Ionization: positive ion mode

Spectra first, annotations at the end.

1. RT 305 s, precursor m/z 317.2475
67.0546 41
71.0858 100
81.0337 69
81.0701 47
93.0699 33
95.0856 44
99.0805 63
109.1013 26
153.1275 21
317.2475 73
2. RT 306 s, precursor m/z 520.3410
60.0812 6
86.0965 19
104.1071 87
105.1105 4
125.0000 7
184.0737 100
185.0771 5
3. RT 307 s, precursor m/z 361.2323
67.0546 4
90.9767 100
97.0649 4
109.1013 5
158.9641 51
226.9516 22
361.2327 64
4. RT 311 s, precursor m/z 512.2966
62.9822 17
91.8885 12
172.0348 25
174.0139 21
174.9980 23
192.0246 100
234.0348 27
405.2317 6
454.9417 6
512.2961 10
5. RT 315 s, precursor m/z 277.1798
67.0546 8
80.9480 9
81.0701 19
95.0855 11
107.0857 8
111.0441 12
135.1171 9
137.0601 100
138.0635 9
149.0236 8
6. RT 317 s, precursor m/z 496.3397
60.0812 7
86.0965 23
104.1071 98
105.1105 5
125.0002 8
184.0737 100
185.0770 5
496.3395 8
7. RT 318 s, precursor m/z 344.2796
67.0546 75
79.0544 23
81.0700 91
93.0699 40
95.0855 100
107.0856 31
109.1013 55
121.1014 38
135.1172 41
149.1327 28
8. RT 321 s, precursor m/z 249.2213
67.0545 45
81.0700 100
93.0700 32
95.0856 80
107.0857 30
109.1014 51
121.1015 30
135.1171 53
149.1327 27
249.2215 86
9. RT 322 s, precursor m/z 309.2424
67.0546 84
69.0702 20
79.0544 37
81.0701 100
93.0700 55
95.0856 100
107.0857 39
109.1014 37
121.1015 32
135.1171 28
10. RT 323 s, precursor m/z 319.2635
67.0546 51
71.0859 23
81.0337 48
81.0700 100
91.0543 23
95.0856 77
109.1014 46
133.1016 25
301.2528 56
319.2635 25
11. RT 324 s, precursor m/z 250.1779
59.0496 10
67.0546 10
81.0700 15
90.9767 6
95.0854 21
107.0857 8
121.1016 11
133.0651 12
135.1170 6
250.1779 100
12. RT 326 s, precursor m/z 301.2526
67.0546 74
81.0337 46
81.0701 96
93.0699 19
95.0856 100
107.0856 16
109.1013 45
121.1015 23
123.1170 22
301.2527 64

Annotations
1 (317.2475): Composition C21H33O2+; not identified further. Possibly formed in the source. (p = 0.99).
Peaks: m/z 317.2475 C21H33O2+ precursor | m/z 153.1275 C10H17O+ | m/z 109.1013 C8H13+ | m/z 99.0805 C6H11O+ | m/z 95.0856 C7H11+ | m/z 93.0699 C7H9+ | m/z 81.0701 C6H9+ | m/z 81.0337 C5H5O+ | m/z 71.0858 C5H11+ | m/z 67.0546 C5H7+
2 (520.3410): lysophosphatidylcholine; LPC 18:2; C26H50NO7P; [M+H]+.
Peaks: m/z 184.0737 C5H15NO4P+ | m/z 125.0000 C2H6O4P+ | m/z 104.1071 C5H14NO+ | m/z 86.0965 C5H12N+ | m/z 60.0812 C3H10N+
3 (361.2323): No confident match or formula.
4 (512.2966): No annotation.
5 (277.1798): Composition C17H25O3+; not identified further.
Peaks: m/z 149.0236 C8H5O3+ | m/z 137.0601 C8H9O2+ | m/z 135.1171 C10H15+ | m/z 111.0441 C6H7O2+ | m/z 107.0857 C8H11+ | m/z 95.0855 C7H11+ | m/z 81.0701 C6H9+ | m/z 67.0546 C5H7+
6 (496.3397): [M+H]+ of LPC 16:0, C24H50NO7P (rule-based lipid annotation).
Peaks: m/z 496.3395 C24H51NO7P+ precursor | m/z 184.0737 C5H15NO4P+ | m/z 125.0002 C2H6O4P+ | m/z 104.1071 C5H14NO+ | m/z 86.0965 C5H12N+ | m/z 60.0812 C3H10N+
7 (344.2796): Composition C19H38NO4+; not identified further.
Peaks: m/z 149.1327 C11H17+ | m/z 135.1172 C10H15+ | m/z 121.1014 C9H13+ | m/z 109.1013 C8H13+ | m/z 107.0856 C8H11+ | m/z 95.0855 C7H11+ | m/z 93.0699 C7H9+ | m/z 81.0700 C6H9+ | m/z 79.0544 C6H7+ | m/z 67.0546 C5H7+
8 (249.2213): Composition C17H29O+; not identified further.
Peaks: m/z 249.2215 C17H29O+ precursor | m/z 149.1327 C11H17+ | m/z 135.1171 C10H15+ | m/z 121.1015 C9H13+ | m/z 109.1014 C8H13+ | m/z 107.0857 C8H11+ | m/z 95.0856 C7H11+ | m/z 93.0700 C7H9+ | m/z 81.0700 C6H9+ | m/z 67.0545 C5H7+
9 (309.2424): Composition C19H33O3+; not identified further. (p = 1.00).
Peaks: m/z 135.1171 C10H15+ | m/z 121.1015 C9H13+ | m/z 109.1014 C8H13+ | m/z 107.0857 C8H11+ | m/z 95.0856 C7H11+ | m/z 93.0700 C7H9+ | m/z 81.0701 C6H9+ | m/z 79.0544 C6H7+ | m/z 69.0702 C5H9+ | m/z 67.0546 C5H7+
10 (319.2635): Composition C21H35O2+; not identified further.
Peaks: m/z 319.2635 C21H35O2+ precursor | m/z 301.2528 C21H33O+ | m/z 133.1016 C10H13+ | m/z 109.1014 C8H13+ | m/z 95.0856 C7H11+ | m/z 91.0543 C7H7+ | m/z 81.0700 C6H9+ | m/z 81.0337 C5H5O+ | m/z 71.0859 C5H11+ | m/z 67.0546 C5H7+
11 (250.1779): Composition C13H25NNaO2+; not identified further. This ion alone may not settle the call. (p = 0.98).
Peaks: m/z 250.1779 C13H25NNaO2+ precursor | m/z 135.1170 C10H15+ | m/z 121.1016 C9H13+ | m/z 107.0857 C8H11+ | m/z 95.0854 C7H11+ | m/z 81.0700 C6H9+ | m/z 67.0546 C5H7+ | m/z 59.0496 C3H7O+
12 (301.2526): Composition C21H33O+; not identified further. (p = 0.99) Co-elutes with 10, which gives this ion as a fragment: possibly formed in the source.
Peaks: m/z 301.2527 C21H33O+ precursor | m/z 123.1170 C9H15+ | m/z 121.1015 C9H13+ | m/z 109.1013 C8H13+ | m/z 107.0856 C8H11+ | m/z 95.0856 C7H11+ | m/z 93.0699 C7H9+ | m/z 81.0701 C6H9+ | m/z 81.0337 C5H5O+ | m/z 67.0546 C5H7+
